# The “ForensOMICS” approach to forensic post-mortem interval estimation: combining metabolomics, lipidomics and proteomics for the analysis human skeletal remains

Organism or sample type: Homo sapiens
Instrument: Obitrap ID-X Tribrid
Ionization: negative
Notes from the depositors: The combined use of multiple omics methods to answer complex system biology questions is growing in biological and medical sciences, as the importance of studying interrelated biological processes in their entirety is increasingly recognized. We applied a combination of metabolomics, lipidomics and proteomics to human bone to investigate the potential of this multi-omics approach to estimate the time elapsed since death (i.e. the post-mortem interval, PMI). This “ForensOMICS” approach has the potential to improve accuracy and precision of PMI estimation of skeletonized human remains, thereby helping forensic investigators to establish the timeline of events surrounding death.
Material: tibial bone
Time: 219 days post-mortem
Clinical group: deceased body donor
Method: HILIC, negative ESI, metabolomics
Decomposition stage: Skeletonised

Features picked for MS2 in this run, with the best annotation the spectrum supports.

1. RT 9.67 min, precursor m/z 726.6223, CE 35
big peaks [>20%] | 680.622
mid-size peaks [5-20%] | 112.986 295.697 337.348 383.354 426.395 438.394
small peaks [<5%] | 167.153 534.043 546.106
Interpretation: The ion is C43H84NO7-. Likely class: Sphingolipids.
Fragment ions: 337.348 C23H45O-; 383.354 C24H47O3-; 426.395 C26H52NO3-; 438.394 C27H52NO3-; 680.622 C42H82NO5- (CH2O2 lost)

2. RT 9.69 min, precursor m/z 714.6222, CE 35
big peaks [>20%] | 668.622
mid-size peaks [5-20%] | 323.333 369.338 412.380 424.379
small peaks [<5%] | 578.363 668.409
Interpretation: Likely formula C41H83NO5 ([M+HCOO]-, ion C42H84NO7-). Likely class: Sphingolipids.
Fragment ions: 323.333 C22H43O-; 369.338 C23H45O3-; 412.380 C25H50NO3-; 424.379 C26H50NO3-; 668.622 C41H82NO5- (CH2O2 lost)

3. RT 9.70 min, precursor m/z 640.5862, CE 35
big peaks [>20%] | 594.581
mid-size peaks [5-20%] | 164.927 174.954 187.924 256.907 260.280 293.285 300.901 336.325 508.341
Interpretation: The ion is C39H78NO5-. Likely class: Sphingolipids.
Fragment ions: 293.285 C20H37O-; 336.325 C22H42NO-; 594.581 C38H76NO3- (CH2O2 lost)

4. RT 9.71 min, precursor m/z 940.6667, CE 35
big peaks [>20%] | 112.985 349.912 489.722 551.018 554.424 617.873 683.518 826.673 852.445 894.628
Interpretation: The ion is C50H95NNaO13-. Another ion of the same compound would help confirm this.
Fragment ions: 112.985 C2H2NaO4-; 554.424 C28H60NO9-; 894.628 C48H89NNaO12- (C2H6O lost)

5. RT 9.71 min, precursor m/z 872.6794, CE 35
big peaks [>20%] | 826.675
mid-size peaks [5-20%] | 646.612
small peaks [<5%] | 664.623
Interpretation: The ion is C49H94NO11-.
Fragment ions: 646.612 C42H80NO3-; 664.623 C42H82NO4-; 826.675 C48H92NO9- (CH2O2 lost)

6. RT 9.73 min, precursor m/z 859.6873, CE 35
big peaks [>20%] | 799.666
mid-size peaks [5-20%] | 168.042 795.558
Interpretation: [M+HCOO]- of SM 42:1;O2, C47H95N2O6P (rule-based lipid annotation). Only the total of carbons and double bonds is known.
Fragment ions: 168.042 C4H11NO4P-; 799.666 C46H92N2O6P- (C2H4O2 lost)

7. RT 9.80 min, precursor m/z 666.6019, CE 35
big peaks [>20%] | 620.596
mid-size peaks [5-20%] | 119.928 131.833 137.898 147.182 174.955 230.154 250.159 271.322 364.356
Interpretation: The ion is C41H80NO5-. Likely class: Sphingolipids.
Fragment ions: 230.154 C15H20NO-; 364.356 C24H46NO-; 620.596 C40H78NO3- (CH2O2 lost)

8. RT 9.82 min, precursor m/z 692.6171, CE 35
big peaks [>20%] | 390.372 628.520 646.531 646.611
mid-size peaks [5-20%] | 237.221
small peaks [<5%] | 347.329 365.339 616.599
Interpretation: The ion is C43H82NO5-. Likely class: Sphingolipids.
Fragment ions: 237.221 C16H29O-; 347.329 C24H43O-; 365.339 C24H45O2-; 390.372 C26H48NO-; 616.599 C41H78NO2- (C2H4O3 lost); 646.611 C42H80NO3- (CH2O2 lost)

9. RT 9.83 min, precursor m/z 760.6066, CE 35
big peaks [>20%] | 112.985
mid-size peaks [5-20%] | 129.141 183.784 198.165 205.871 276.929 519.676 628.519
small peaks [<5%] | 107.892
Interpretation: The ion is C44H83NNaO7-. Another ion of the same compound would help confirm this.
Fragment ions: 112.985 C2H2NaO4-

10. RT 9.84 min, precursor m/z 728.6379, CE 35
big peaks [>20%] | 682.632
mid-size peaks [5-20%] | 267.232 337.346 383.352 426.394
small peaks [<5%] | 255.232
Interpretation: The ion is C43H86NO7-. Likely class: Sphingolipids.
Fragment ions: 255.232 C16H31O2-; 267.232 C17H31O2-; 337.346 C23H45O-; 383.352 C24H47O3-; 426.394 C26H52NO3-; 682.632 C42H84NO5- (CH2O2 lost)

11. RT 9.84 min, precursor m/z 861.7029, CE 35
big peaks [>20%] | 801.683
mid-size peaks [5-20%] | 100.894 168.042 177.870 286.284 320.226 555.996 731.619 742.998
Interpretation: Fragments are those of a sphingomyelin. Mass fits SM 42:0;O2, C47H97N2O6P, as [M+HCOO]-. Sum composition; the individual chains are not resolved.
Fragment ions: 168.042 C4H11NO4P-; 801.683 C46H94N2O6P- (C2H4O2 lost)

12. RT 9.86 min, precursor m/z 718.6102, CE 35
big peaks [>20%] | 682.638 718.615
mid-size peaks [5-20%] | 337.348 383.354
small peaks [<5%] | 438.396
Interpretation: Likely formula C42H85NO5 ([M+Cl]-, ion C42H85ClNO5-). Likely class: Sphingolipids.
Fragment ions: 337.348 C23H45O-; 682.638 C42H84NO5- (HCl lost); 718.615 precursor
